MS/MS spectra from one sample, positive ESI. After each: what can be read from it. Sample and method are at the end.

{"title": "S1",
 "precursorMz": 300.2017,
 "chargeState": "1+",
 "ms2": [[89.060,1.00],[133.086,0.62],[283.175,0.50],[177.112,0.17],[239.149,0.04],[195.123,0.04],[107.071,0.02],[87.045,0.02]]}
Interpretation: Main product ions: 283.175 C12H27O7+, 239.149 C10H23O6+, 133.086 C6H13O3+, 89.060 C4H9O2+. Best structure, with high confidence: Hexaethylene glycol, OCCOCCOCCOCCOCCOCCO (C12H26O7, [M+NH4]+). Retention time: 168 s.
Ranked candidates for C12H26O7 [M+NH4]+: Hexaethylene glycol, OCCOCCOCCOCCOCCOCCO: 0.95; other: 0.05

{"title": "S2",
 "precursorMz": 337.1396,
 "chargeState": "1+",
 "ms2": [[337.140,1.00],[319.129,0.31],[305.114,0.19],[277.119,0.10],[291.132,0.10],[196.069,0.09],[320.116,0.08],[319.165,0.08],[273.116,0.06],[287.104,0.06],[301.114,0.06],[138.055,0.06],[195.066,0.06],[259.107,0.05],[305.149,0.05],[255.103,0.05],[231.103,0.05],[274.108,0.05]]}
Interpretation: Fragments: 319.129 C16H19N2O5+, 305.114 C15H17N2O5+. The ion is C16H21N2O6+. Retention time: 169 s.

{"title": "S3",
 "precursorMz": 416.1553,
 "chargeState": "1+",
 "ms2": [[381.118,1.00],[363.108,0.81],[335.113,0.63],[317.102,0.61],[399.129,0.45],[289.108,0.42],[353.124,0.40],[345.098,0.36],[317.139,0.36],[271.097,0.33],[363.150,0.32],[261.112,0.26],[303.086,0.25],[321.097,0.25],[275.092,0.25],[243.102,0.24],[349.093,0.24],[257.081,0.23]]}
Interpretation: Fragments: 399.129 C18H23O10+, 381.118 C18H21O9+, 363.108 C18H19O8+, 335.113 C17H19O7+, 317.102 C17H17O6+, 289.108 C16H17O5+. C18H26NO10+; most likely C18H22O10 as [M+NH4]+. No structure assigned. Retention time: 170 s.

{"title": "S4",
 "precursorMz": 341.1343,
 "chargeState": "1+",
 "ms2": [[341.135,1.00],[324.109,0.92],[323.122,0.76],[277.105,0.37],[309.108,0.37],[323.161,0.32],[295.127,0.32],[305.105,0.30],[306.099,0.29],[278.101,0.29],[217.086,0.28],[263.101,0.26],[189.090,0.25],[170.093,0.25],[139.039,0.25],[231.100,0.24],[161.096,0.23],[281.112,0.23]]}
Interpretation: The ion is C15H21N2O7+. This ion alone may not settle the call. Retention time: 171 s.

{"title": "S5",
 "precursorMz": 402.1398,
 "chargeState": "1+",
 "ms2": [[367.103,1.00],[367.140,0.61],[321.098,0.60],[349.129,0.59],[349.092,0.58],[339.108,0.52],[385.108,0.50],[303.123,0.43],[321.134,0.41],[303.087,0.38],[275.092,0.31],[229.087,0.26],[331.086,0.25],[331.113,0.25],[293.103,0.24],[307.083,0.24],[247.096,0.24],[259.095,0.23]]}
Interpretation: Fragment formulas: 367.103 C17H19O9+, 349.092 C17H17O8+, 339.108 C16H19O8+, 321.098 C16H17O7+. C17H24NO10+; most likely C17H20O10 as [M+NH4]+. No structure assigned. Retention time: 172 s.

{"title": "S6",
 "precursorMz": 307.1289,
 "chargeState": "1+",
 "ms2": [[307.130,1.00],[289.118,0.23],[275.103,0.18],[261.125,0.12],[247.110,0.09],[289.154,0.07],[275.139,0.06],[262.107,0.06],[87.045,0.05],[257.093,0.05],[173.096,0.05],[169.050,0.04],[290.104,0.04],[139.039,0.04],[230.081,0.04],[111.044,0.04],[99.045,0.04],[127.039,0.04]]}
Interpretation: Main product ions: 289.118 C15H17N2O4+, 275.103 C14H15N2O4+. The ion is C15H19N2O5+. Retention time: 173 s.

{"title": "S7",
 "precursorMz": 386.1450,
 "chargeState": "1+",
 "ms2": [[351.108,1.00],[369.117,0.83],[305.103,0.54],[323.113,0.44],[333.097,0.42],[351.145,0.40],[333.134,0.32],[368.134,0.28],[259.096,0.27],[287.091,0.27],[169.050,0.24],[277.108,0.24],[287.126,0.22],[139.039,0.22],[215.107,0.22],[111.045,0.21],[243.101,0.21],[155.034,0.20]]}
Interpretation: Assigned ions: 351.108 C17H19O8+, 333.097 C17H17O7+, 323.113 C16H19O7+, 305.103 C16H17O6+, 287.091 C16H15O5+, 169.050 C8H9O4+. C17H24NO9+; most likely C17H20O9 as [M+NH4]+. No structure assigned. Retention time: 173 s.

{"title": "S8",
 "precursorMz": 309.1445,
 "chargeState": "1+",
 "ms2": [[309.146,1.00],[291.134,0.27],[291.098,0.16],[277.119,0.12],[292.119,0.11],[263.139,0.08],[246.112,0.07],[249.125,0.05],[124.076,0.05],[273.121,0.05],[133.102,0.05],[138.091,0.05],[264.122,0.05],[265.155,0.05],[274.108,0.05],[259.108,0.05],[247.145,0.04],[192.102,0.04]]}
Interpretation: The ion is C15H21N2O5+. Retention time: 174 s.

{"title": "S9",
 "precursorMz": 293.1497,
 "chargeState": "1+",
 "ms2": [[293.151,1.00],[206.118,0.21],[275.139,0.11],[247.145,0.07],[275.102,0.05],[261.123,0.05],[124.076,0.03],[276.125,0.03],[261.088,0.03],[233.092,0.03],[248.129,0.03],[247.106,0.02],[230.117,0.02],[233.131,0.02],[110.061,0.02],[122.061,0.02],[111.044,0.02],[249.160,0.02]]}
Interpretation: Main product ions: 276.125 C15H18NO4+, 275.139 C15H19N2O3+, 261.123 C14H17N2O3+, 247.145 C14H19N2O2+, 206.118 C12H16NO2+, 124.076 C7H10NO+. The ion is C15H21N2O4+. Retention time: 174 s.
Ranked candidates for C15H20N2O4 [M+H]+: Epiderstatin, CC1CC(C)C(O)=NC1=CC(=O)CC1CC(=O)N=C(O)C1: 0.06; Bripiodionen, CC(C)C1OC(=C2C(=O)C(CC(N)=O)N=C2O)C=CC1C: 0.05; other: 0.89

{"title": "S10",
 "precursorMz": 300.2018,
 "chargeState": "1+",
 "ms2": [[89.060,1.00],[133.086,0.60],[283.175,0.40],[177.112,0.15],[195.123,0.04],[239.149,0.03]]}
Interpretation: Main product ions: 283.175 C12H27O7+, 133.086 C6H13O3+, 89.060 C4H9O2+. Best structure, with high confidence: Hexaethylene glycol, OCCOCCOCCOCCOCCOCCO (C12H26O7, [M+NH4]+). Retention time: 175 s.
Ranked candidates for C12H26O7 [M+NH4]+: Hexaethylene glycol, OCCOCCOCCOCCOCCOCCO: 0.95; other: 0.05

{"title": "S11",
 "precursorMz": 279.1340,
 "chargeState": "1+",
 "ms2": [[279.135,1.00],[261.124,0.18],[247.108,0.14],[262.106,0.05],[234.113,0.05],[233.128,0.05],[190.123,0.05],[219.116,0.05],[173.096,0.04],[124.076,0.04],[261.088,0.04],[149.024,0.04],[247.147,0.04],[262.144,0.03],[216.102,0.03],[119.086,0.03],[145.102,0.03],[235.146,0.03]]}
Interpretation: Main product ions: 261.124 C14H17N2O3+, 247.108 C13H15N2O3+. Best ion formula, uncertain: C14H19N2O4+. Retention time: 175 s.

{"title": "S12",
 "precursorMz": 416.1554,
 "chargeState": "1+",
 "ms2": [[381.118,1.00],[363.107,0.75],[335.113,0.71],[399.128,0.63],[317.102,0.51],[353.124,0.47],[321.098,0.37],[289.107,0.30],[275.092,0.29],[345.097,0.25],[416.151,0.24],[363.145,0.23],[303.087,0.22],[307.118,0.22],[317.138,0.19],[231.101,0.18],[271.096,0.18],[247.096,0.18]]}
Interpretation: Fragment formulas: 381.118 C18H21O9+, 363.107 C18H19O8+. C18H26NO10+; most likely C18H22O10 as [M+NH4]+. No structure assigned. Retention time: 176 s.

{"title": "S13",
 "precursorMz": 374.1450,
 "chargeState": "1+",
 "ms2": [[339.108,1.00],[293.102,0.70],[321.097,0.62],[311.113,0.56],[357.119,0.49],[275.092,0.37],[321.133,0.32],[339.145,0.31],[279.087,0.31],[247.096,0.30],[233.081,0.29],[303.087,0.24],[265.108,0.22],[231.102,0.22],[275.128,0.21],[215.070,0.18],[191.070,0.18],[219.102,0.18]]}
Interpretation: Assigned ions: 339.108 C16H19O8+, 321.097 C16H17O7+, 293.102 C15H17O6+. C16H24NO9+; most likely C16H20O9 as [M+NH4]+. No structure assigned. Retention time: 177 s.

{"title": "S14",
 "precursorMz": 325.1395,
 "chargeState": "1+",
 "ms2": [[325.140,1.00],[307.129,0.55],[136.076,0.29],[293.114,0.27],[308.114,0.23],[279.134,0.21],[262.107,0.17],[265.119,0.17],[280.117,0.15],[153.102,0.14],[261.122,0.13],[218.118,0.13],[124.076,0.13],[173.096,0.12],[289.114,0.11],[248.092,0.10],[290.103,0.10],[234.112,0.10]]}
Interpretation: Main product ions: 307.129 C15H19N2O5+, 136.076 C8H10NO+. The ion is C15H21N2O6+. Retention time: 178 s.

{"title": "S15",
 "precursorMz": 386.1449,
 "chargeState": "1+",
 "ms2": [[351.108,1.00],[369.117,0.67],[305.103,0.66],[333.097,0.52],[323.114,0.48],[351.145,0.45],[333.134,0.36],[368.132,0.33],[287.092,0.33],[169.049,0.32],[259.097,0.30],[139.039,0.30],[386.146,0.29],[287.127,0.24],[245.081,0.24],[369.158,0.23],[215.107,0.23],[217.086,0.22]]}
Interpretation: Assigned ions: 351.108 C17H19O8+, 333.097 C17H17O7+, 323.114 C16H19O7+, 305.103 C16H17O6+. C17H24NO9+; most likely C17H20O9 as [M+NH4]+. No structure assigned. Retention time: 179 s.

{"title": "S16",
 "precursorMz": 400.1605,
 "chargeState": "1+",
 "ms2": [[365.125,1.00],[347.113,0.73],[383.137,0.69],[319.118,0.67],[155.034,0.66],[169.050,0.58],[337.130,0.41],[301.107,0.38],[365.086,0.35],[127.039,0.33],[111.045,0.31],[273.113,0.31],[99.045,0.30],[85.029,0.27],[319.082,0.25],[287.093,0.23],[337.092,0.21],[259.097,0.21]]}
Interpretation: Peaks explained: 365.125 C18H21O8+, 347.113 C18H19O7+. C18H26NO9+; most likely C18H22O9 as [M+NH4]+. No structure assigned. Retention time: 179 s.

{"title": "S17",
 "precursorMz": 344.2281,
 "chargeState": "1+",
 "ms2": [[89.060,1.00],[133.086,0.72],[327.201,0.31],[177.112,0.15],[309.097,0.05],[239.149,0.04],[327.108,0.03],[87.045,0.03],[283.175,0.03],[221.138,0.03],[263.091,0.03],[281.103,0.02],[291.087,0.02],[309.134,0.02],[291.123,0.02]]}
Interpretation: Peaks explained: 327.201 C14H31O8+, 177.112 C8H17O4+, 133.086 C6H13O3+, 89.060 C4H9O2+. Best structure, with high confidence: heptaethylene glycol, OCCOCCOCCOCCOCCOCCOCCO (C14H30O8, [M+NH4]+). Retention time: 181 s.
Ranked candidates for C14H30O8 [M+NH4]+: heptaethylene glycol, OCCOCCOCCOCCOCCOCCOCCO: 0.95; other: 0.05

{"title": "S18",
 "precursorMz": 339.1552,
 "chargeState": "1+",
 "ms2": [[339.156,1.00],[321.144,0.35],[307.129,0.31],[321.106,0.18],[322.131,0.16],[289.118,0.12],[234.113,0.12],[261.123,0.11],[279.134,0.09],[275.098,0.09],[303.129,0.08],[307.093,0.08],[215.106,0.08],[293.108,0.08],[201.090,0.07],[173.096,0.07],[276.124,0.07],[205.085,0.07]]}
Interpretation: Fragments: 321.144 C16H21N2O5+, 307.129 C15H19N2O5+, 289.118 C15H17N2O4+, 234.113 C13H16NO3+. The ion is C16H23N2O6+. Retention time: 181 s.
Ranked candidates for C16H22N2O6 [M+H]+: Pyriferine b, C=C1CCC(OC)C(=O)C1=C(O)C1(C)NC(=O)CCC(N)C(=O)O1: 0.13; other: 0.87

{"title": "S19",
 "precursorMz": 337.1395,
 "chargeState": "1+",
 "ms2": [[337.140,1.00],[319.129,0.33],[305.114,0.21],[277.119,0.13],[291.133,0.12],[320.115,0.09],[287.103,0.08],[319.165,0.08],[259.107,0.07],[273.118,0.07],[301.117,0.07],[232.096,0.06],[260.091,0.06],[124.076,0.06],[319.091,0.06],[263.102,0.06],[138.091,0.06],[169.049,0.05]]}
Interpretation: Fragment formulas: 319.129 C16H19N2O5+, 305.114 C15H17N2O5+, 287.103 C15H15N2O4+, 277.119 C14H17N2O4+. The ion is C16H21N2O6+. Retention time: 181 s.

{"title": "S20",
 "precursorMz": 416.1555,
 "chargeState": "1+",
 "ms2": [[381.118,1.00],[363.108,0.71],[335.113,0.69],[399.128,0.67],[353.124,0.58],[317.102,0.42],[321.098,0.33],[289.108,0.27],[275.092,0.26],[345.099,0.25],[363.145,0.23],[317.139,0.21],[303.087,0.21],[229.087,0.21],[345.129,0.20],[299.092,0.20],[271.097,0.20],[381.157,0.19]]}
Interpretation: Main product ions: 381.118 C18H21O9+, 363.108 C18H19O8+, 353.124 C17H21O8+, 335.113 C17H19O7+, 321.098 C16H17O7+, 317.102 C17H17O6+. C18H26NO10+; most likely C18H22O10 as [M+NH4]+. No structure assigned. Retention time: 182 s.

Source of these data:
Source given for the study: environmental samples
Instrument: Q Exactive
Preparation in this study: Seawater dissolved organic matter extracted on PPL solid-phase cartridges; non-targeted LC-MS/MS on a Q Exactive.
Extract: PPL solid-phase extraction
Material: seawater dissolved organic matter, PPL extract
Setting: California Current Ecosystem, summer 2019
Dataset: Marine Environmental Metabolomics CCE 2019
